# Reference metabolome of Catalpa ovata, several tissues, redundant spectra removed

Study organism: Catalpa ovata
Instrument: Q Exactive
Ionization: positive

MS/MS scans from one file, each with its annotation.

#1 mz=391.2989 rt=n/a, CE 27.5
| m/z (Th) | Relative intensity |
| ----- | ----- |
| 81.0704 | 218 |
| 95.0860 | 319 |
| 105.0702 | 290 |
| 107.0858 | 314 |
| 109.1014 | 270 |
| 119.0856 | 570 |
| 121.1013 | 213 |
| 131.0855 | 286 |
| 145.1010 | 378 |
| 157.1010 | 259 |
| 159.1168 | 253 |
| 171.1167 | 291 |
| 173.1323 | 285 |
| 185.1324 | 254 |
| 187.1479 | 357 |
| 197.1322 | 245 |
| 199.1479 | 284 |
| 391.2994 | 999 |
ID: The ion is best explained as C28H39O+.
Peaks:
- 391.2994 C28H39O+ precursor
- 199.1479 C15H19+
- 197.1322 C15H17+
- 187.1479 C14H19+
- 185.1324 C14H17+
- 173.1323 C13H17+
- 171.1167 C13H15+
- 159.1168 C12H15+
- 157.1010 C12H13+
- 145.1010 C11H13+
- 131.0855 C10H11+
- 121.1013 C9H13+
- 119.0856 C9H11+
- 109.1014 C8H13+
- 107.0858 C8H11+
- 105.0702 C8H9+
- 95.0860 C7H11+
- 81.0704 C6H9+

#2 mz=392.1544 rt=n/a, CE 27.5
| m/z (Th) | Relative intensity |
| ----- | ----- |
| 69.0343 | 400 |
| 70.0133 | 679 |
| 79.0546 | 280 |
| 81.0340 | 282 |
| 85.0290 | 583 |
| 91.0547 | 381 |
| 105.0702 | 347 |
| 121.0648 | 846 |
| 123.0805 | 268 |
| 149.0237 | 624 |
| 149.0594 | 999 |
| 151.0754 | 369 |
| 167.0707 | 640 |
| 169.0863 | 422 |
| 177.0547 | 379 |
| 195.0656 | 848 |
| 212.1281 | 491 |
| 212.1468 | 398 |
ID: Composition C16H26NO10+; not identified further.
Peaks:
- 212.1281 C11H18NO3+
- 195.0656 C10H11O4+
- 177.0547 C10H9O3+
- 169.0863 C9H13O3+
- 167.0707 C9H11O3+
- 151.0754 C9H11O2+
- 149.0594 C9H9O2+
- 149.0237 C8H5O3+
- 123.0805 C8H11O+
- 121.0648 C8H9O+
- 105.0702 C8H9+
- 91.0547 C7H7+
- 85.0290 C4H5O2+
- 81.0340 C5H5O+
- 79.0546 C6H7+
- 69.0343 C4H5O+

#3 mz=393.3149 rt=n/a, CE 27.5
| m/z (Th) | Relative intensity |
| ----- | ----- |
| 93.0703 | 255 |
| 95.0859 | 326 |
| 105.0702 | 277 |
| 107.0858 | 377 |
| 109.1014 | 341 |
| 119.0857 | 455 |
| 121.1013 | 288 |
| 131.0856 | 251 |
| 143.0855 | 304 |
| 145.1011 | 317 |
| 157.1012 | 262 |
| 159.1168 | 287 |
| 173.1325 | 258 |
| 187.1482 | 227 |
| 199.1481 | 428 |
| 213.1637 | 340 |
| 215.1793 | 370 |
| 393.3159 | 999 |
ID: Best ion formula, uncertain: C28H41O+.
Peaks:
- 393.3159 C28H41O+ precursor
- 215.1793 C16H23+
- 213.1637 C16H21+
- 199.1481 C15H19+
- 187.1482 C14H19+
- 173.1325 C13H17+
- 159.1168 C12H15+
- 157.1012 C12H13+
- 145.1011 C11H13+
- 143.0855 C11H11+
- 131.0856 C10H11+
- 121.1013 C9H13+
- 119.0857 C9H11+
- 109.1014 C8H13+
- 107.0858 C8H11+
- 105.0702 C8H9+
- 95.0859 C7H11+
- 93.0703 C7H9+
